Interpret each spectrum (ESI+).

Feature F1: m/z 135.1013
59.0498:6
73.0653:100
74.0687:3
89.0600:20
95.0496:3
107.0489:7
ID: Ion formula C6H15O3+; adduct and structure open. Likely class: Organooxygen compounds. RT = 7.0 min.
Peaks:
  59.0498 = C3H7O+
  73.0653 = C4H9O+
  89.0600 = C4H9O2+

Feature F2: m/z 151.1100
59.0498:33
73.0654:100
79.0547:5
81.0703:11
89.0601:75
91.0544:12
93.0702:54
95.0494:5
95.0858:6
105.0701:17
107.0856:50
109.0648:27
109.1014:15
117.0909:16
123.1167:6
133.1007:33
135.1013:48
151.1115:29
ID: Ion formula C10H15O+; adduct and structure open. RT = 7.0 min.
Peaks:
  59.0498 = C3H7O+
  73.0654 = C4H9O+
  79.0547 = C6H7+
  81.0703 = C6H9+
  91.0544 = C7H7+
  93.0702 = C7H9+
  95.0494 = C6H7O+
  95.0858 = C7H11+
  105.0701 = C8H9+
  107.0856 = C8H11+
  109.0648 = C7H9O+
  109.1014 = C8H13+
  123.1167 = C9H15+
  133.1007 = C10H13+
  151.1115 = C10H15O+ precursor

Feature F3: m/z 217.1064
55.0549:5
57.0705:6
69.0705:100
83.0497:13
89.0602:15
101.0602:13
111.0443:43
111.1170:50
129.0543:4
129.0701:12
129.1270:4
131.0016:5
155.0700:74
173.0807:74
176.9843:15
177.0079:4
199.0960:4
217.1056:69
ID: C10H17O5+; most likely C10H16O5 as [M+H]+. No structure assigned. RT = 7.0 min.
Possible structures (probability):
  Lactone G (AA-DEG), O=C1CCCCC(=O)OCCOCCO1 as [M+H]+ (30%)
  bis(2-hydroxyethyl) hexanedioate, O=C(CCCCC(=O)OCCO)OCCO as [M+H-H2O]+ (10%)
  6-[2-(2-hydroxyethoxy)ethoxy]-6-oxohexanoic acid, O=C(O)CCCCC(=O)OCCOCCO as [M+H-H2O]+ (3%)
  other (57%)
Peaks:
  55.0549 = C4H7+
  57.0705 = C4H9+
  69.0705 = C5H9+
  83.0497 = C5H7O+
  89.0602 = C4H9O2+
  101.0602 = C5H9O2+
  111.0443 = C6H7O2+
  111.1170 = C8H15+
  129.0543 = C6H9O3+
  129.1270 = C8H17O+
  155.0700 = C8H11O3+
  173.0807 = C8H13O4+
  199.0960 = C10H15O4+
  217.1056 = C10H17O5+ precursor

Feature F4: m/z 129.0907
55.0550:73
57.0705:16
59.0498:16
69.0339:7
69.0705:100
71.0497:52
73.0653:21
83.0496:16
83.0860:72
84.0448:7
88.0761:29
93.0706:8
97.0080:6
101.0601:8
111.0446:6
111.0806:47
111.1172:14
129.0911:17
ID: C7H13O2+; most likely C7H12O2 as [M+H]+. No structure assigned. RT = 7.1 min.
Peaks:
  55.0550 = C4H7+
  57.0705 = C4H9+
  59.0498 = C3H7O+
  69.0339 = C4H5O+
  69.0705 = C5H9+
  71.0497 = C4H7O+
  73.0653 = C4H9O+
  83.0496 = C5H7O+
  83.0860 = C6H11+
  93.0706 = C7H9+
  101.0601 = C5H9O2+
  111.0806 = C7H11O+
  129.0911 = C7H13O2+ precursor

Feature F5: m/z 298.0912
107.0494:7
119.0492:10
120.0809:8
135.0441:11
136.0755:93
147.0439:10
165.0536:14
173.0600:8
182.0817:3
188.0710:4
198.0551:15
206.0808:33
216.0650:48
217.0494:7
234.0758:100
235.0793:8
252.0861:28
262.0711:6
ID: C13H16NO7+; most likely C13H15NO7 as [M+H]+. No structure assigned. Likely class: Carboxylic acids and derivatives. RT = 7.1 min.
Possible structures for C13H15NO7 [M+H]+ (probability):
  O=C(O)CC(O)C(=O)NC(Cc1ccc(O)cc1)C(=O)O (21%)
  O=C(CC(O)C(=O)O)NC(Cc1ccc(O)cc1)C(=O)O (in silico) (9%)
  other (70%)
Peaks:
  107.0494 = C7H7O+
  119.0492 = C8H7O+
  120.0809 = C8H10N+
  135.0441 = C8H7O2+
  136.0755 = C8H10NO+
  147.0439 = C9H7O2+
  165.0536 = C9H9O3+
  173.0600 = C11H9O2+
  198.0551 = C12H8NO2+
  206.0808 = C11H12NO3+
  216.0650 = C12H10NO3+
  217.0494 = C12H9O4+
  234.0758 = C12H12NO4+
  252.0861 = C12H14NO5+
  262.0711 = C13H12NO5+

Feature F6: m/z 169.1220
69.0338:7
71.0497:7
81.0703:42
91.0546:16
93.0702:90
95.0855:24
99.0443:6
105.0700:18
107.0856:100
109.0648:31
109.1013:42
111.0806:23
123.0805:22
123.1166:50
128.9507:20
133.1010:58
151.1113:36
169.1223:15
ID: C10H17O2+; most likely C10H16O2 as [M+H]+. No structure assigned. RT = 7.1 min.
Peaks:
  69.0338 = C4H5O+
  71.0497 = C4H7O+
  81.0703 = C6H9+
  91.0546 = C7H7+
  93.0702 = C7H9+
  95.0855 = C7H11+
  99.0443 = C5H7O2+
  105.0700 = C8H9+
  107.0856 = C8H11+
  109.0648 = C7H9O+
  109.1013 = C8H13+
  111.0806 = C7H11O+
  123.0805 = C8H11O+
  123.1166 = C9H15+
  133.1010 = C10H13+
  151.1113 = C10H15O+
  169.1223 = C10H17O2+ precursor

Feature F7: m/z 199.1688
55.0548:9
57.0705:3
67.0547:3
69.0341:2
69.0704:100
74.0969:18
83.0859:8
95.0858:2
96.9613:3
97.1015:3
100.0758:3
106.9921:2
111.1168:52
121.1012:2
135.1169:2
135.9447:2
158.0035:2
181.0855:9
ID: Ion formula C12H23O2+; adduct and structure open. RT = 7.1 min.
Peaks:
  55.0548 = C4H7+
  69.0704 = C5H9+
  83.0859 = C6H11+
  111.1168 = C8H15+

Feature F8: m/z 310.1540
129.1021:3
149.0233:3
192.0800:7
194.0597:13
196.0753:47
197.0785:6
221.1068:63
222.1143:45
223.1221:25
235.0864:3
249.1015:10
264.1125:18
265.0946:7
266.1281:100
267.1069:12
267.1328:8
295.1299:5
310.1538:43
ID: Ion formula C18H20N3O2+; adduct and structure open. RT = 7.1 min.
Peaks:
  192.0800 = C14H10N+
  194.0597 = C13H8NO+
  196.0753 = C13H10NO+
  221.1068 = C15H13N2+
  222.1143 = C15H14N2+•
  223.1221 = C15H15N2+
  249.1015 = C16H13N2O+
  264.1125 = C16H14N3O+
  266.1281 = C16H16N3O+
  310.1538 = C18H20N3O2+ precursor

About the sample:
Listed for the study as a whole: Bacteria, Fungi
Mass spectrometer: Q Exactive Plus
Study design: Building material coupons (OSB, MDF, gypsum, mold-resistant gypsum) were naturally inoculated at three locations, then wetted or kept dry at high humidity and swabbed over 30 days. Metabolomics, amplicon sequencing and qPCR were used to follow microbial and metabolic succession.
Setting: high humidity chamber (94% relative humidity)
Material: building material coupon swab
Title: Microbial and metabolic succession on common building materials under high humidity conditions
